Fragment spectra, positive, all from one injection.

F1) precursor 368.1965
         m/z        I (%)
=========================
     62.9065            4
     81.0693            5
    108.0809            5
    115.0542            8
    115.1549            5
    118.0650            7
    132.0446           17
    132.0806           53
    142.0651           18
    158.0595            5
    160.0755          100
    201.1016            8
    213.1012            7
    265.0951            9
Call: Ion formula C21H26N3O3+; adduct and structure open. Observed at 5.6 min.
Fragment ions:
  81.0693 C6H9+
  108.0809 C7H10N+
  115.0542 C9H7+
  118.0650 C8H8N+
  132.0446 C8H6NO+
  132.0806 C9H10N+
  142.0651 C10H8N+
  158.0595 C10H8NO+
  160.0755 C10H10NO+
  201.1016 C12H13N2O+
  213.1012 C13H13N2O+

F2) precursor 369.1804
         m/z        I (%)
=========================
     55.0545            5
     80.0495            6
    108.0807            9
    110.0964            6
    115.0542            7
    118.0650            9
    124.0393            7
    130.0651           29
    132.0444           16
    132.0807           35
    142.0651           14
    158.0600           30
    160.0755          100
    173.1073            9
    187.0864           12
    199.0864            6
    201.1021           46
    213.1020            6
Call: [M+H]+ of Mitraphylline (C21H24N2O4); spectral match. C(=O)(OC)C1=COC(C)C2CN3CCC4(C(=O)Nc5ccccc54)C3CC12. Observed at 3.9 min.
Fragment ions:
  55.0545 C4H7+
  80.0495 C5H6N+
  108.0807 C7H10N+
  110.0964 C7H12N+
  115.0542 C9H7+
  118.0650 C8H8N+
  124.0393 C6H6NO2+
  130.0651 C9H8N+
  132.0444 C8H6NO+
  132.0807 C9H10N+
  142.0651 C10H8N+
  158.0600 C10H8NO+
  160.0755 C10H10NO+
  173.1073 C11H13N2+
  187.0864 C11H11N2O+
  199.0864 C12H11N2O+
  201.1021 C12H13N2O+
  213.1020 C13H13N2O+

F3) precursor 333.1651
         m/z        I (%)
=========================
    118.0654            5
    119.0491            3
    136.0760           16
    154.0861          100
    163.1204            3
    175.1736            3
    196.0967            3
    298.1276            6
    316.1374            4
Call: C14H25N2O7+; most likely C14H21NO7 as [M+NH4]+. No structure assigned. Class: Organooxygen compounds. Observed at 0.5 min.
Structure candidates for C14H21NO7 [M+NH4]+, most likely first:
  N#CC=C1CCC(O)CC1OC1OC(CO)C(O)C(O)C1O: 0.28
  none of these: 0.72
Fragment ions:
  118.0654 C8H8N+
  136.0760 C8H10NO+
  154.0861 C8H12NO2+
  298.1276 C14H20NO6+

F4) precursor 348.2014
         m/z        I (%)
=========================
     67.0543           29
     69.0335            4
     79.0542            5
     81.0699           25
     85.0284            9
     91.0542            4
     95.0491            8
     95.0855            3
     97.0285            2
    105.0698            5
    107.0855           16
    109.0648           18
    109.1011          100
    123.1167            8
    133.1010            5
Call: C16H30NO7+; most likely C16H26O7 as [M+NH4]+. No structure assigned. Observed at 1.8 min.
Fragment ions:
  67.0543 C5H7+
  79.0542 C6H7+
  81.0699 C6H9+
  85.0284 C4H5O2+
  91.0542 C7H7+
  95.0491 C6H7O+
  105.0698 C8H9+
  107.0855 C8H11+
  109.0648 C7H9O+
  109.1011 C8H13+
  123.1167 C9H15+
  133.1010 C10H13+

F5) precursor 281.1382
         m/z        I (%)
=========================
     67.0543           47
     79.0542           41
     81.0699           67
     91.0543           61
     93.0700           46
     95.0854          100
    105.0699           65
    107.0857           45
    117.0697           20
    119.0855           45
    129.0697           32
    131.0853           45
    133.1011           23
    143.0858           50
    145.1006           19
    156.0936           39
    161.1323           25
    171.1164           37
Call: C15H21O5+; most likely C15H20O5 as [M+H]+. No structure assigned. Observed at 3.3 min.
Fragment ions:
  67.0543 C5H7+
  79.0542 C6H7+
  81.0699 C6H9+
  91.0543 C7H7+
  93.0700 C7H9+
  95.0854 C7H11+
  105.0699 C8H9+
  107.0857 C8H11+
  117.0697 C9H9+
  119.0855 C9H11+
  129.0697 C10H9+
  131.0853 C10H11+
  133.1011 C10H13+
  143.0858 C11H11+
  145.1006 C11H13+
  156.0936 C12H12+•
  161.1323 C12H17+
  171.1164 C13H15+

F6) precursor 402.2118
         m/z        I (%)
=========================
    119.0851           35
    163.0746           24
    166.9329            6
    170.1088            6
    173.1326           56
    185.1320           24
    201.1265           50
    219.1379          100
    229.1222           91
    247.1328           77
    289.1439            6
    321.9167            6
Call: C19H32NO8+; most likely C19H28O8 as [M+NH4]+. No structure assigned. Observed at 4.5 min.
Fragment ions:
  119.0851 C9H11+
  163.0746 C10H11O2+
  173.1326 C13H17+
  185.1320 C14H17+
  201.1265 C14H17O+
  219.1379 C14H19O2+
  289.1439 C17H21O4+

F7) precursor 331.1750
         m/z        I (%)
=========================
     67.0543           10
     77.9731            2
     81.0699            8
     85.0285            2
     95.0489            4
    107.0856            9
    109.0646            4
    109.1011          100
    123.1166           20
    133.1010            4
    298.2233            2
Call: Ion formula C16H27O7+; adduct and structure open. Observed at 1.7 min.
Fragment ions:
  67.0543 C5H7+
  81.0699 C6H9+
  95.0489 C6H7O+
  107.0856 C8H11+
  109.1011 C8H13+
  123.1166 C9H15+

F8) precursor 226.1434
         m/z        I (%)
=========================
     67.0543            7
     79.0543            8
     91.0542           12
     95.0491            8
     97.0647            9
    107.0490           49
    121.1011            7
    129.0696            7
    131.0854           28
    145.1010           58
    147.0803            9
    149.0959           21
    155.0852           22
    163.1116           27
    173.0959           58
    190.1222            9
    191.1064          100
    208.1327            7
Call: Ion formula C12H20NO3+; adduct and structure open. Observed at 2.7 min.
Fragment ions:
  67.0543 C5H7+
  79.0543 C6H7+
  91.0542 C7H7+
  95.0491 C6H7O+
  97.0647 C6H9O+
  107.0490 C7H7O+
  121.1011 C9H13+
  129.0696 C10H9+
  131.0854 C10H11+
  145.1010 C11H13+
  147.0803 C10H11O+
  149.0959 C10H13O+
  155.0852 C12H11+
  163.1116 C11H15O+
  173.0959 C12H13O+
  190.1222 C12H16NO+
  191.1064 C12H15O2+
  208.1327 C12H18NO2+

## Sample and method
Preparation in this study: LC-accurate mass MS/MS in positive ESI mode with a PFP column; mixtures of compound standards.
Sample: material: mixture of reference compounds (metabolites and exposome chemicals); method: positive ESI, PFP column; run type: standard
Study: 2022 CASMI Contest - Raw Data
